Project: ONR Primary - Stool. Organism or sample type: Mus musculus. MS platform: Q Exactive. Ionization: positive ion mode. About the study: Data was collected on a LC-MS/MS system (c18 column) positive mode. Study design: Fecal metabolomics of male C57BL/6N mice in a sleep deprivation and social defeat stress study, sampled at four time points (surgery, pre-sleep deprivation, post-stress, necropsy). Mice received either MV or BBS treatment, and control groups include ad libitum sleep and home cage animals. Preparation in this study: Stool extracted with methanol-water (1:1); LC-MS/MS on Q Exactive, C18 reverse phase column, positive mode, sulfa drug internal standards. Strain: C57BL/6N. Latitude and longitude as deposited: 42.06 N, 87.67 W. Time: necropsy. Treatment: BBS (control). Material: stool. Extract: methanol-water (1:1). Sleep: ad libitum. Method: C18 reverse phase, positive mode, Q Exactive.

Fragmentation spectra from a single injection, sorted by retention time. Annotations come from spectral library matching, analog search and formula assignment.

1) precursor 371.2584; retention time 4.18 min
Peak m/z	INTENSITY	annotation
371.2575	999	precursor
353.2469	396	C24H33O2+ loss of H2O
335.2365	122	C24H31O+ loss of 2 H2O
159.1165	97	C12H15+
145.1010	80	C11H13+
95.0854	61	C7H11+
197.1321	61	C15H17+
211.1478	57	C16H19+
157.1007	53	C12H13+
101.0596	51	C5H9O2+
107.0854	50	C8H11+
259.1685	46	C17H23O2+
354.2505	44
225.1636	43	C17H21+
171.1162	43	C13H15+
283.2043	42	C20H27O+ loss of C4H8O2
185.1318	40	C14H17+
252.1863	40
-> Composition C24H35O3+; not identified further. Class: Steroids and steroid derivatives. May be an in-source fragment.

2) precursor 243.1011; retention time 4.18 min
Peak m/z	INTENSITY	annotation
133.0646	999	C9H9O+
123.0439	820	C7H7O2+
107.0490	557	C7H7O+ hydroxybenzyl
105.0697	123	C8H9+
243.1016	80	precursor
216.0477	72
149.0598	69	C9H9O2+ from *C1COc2cc(O)ccc2C1
137.0598	19	C8H9O2+
134.0678	15
91.9107	10
-> C15H14O3, seen as [M+H]+. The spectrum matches Equol, Oc1ccc(C2COc3cc(O)ccc3C2)cc1 (MSI level 2).

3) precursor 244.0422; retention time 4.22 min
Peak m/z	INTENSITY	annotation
216.0476	999	C12H10NOS+ loss of CO
244.0423	875	precursor
202.0317	212	C11H8NOS+ loss of C2H2O
133.0644	182
123.0440	158	C7H7O2+
107.0489	97	C7H7O+
170.0597	59	C11H8NO+ loss of C2H2OS
183.0673	53
217.0509	32
105.0697	28
201.0227	26
134.0677	22
158.0619	14
217.0710	13
64.9523	12
-> Best ion formula, uncertain: C13H10NO2S+.

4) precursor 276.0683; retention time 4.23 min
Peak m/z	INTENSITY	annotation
217.0317	999	C12H9O2S+ loss of C2H5NO
200.0290	822	C12H8OS+•
231.0461	699	C13H11O2S+ loss of CH3NO
244.0421	496	C13H10NO2S+ loss of CH4O
276.0683	429	precursor
202.0307	361
105.0698	310	C8H9+
216.0479	295	C12H10NOS+ loss of C2H4O2
147.1168	263
133.1010	261
119.0854	256	C9H11+
202.0082	238	C11H6O2S+•
216.0241	223	C12H8O2S+•
81.0701	202	C6H9+
95.0854	189
107.0852	107	C8H11+
259.0425	104	C14H11O3S+ loss of NH3
145.1012	103	C11H13+
-> Composition C14H14NO3S+; not identified further.

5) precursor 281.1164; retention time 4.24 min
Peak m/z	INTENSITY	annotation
133.0645	999	C9H9O+
281.1164	178	precursor
263.1062	155	C18H15O2+ loss of H2O
149.0594	98	C9H9O2+
245.0958	74	C18H13O+ loss of 2 H2O
107.0489	66	C7H7O+
134.0681	50
105.0696	33
235.1120	30
264.1097	16
-> Composition C18H17O3+; not identified further.
Possible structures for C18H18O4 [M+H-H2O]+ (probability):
  0.30 Enterolactone, O=C1OCC(Cc2cccc(O)c2)C1Cc1cccc(O)c1
  0.70 other

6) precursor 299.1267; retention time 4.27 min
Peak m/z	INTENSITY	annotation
133.0646	999	C9H9O+
107.0491	606	C7H7O+ from *Cc1cccc(O)c1
263.1061	228	C18H15O2+ loss of 2 H2O
281.1163	134	C18H17O3+ loss of H2O
245.0962	93	C18H13O+ loss of 3 H2O
299.1298	90	precursor
149.0595	75	C9H9O2+
235.1120	74	C17H15O+ loss of CH2O2 + H2O
145.0646	53	C10H9O+
134.0680	44
105.0701	26	C8H9+
121.0643	26	C8H9O+
248.0825	25
187.0747	19	C12H11O2+
271.1446	18
161.0594	15	C10H9O2+
257.1266	15
197.1001	14
-> Level 2: Enterolactone | C18H18O4 | [M+H]+ | O=C1OCC(Cc2cccc(O)c2)C1Cc1cccc(O)c1. Class: Lignans, neolignans and related compounds > Furanoid lignans.

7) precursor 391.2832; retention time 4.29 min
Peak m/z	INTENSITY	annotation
355.2628	999	C24H35O2+ loss of 2 H2O
337.2515	530	C24H33O+ loss of 3 H2O
147.1168	389	C11H15+
309.2563	374	C23H33+ loss of CH6O4
107.0855	312	C8H11+
135.1170	269	C10H15+
81.0702	236	C6H9+
95.0857	226	C7H11+
161.1329	220	C12H17+
105.0702	212	C8H9+
119.0855	198	C9H11+
356.2683	132
193.1224	125	C12H17O2+
319.2442	125
133.1010	124	C10H13+
145.1013	123	C11H13+
373.2720	107	C24H37O3+ loss of H2O
199.1483	105	C15H19+
-> Composition C24H39O4+; not identified further.

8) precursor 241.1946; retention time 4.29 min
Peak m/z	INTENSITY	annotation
241.1947	999	precursor
199.1487	112	C15H19+ loss of C3H6
171.1168	111	C13H15+ loss of C5H10
185.1328	68	C14H17+ loss of C4H8
105.0699	48	C8H9+
95.0854	39	C7H11+
131.0853	37	C10H11+
159.1170	32	C12H15+ loss of C6H10
81.0700	32	C6H9+
145.1021	32
161.1323	29	C12H17+ loss of C6H8
213.1627	29	C16H21+ loss of C2H4
109.1019	26	C8H13+
-> Best ion formula, uncertain: C18H25+.
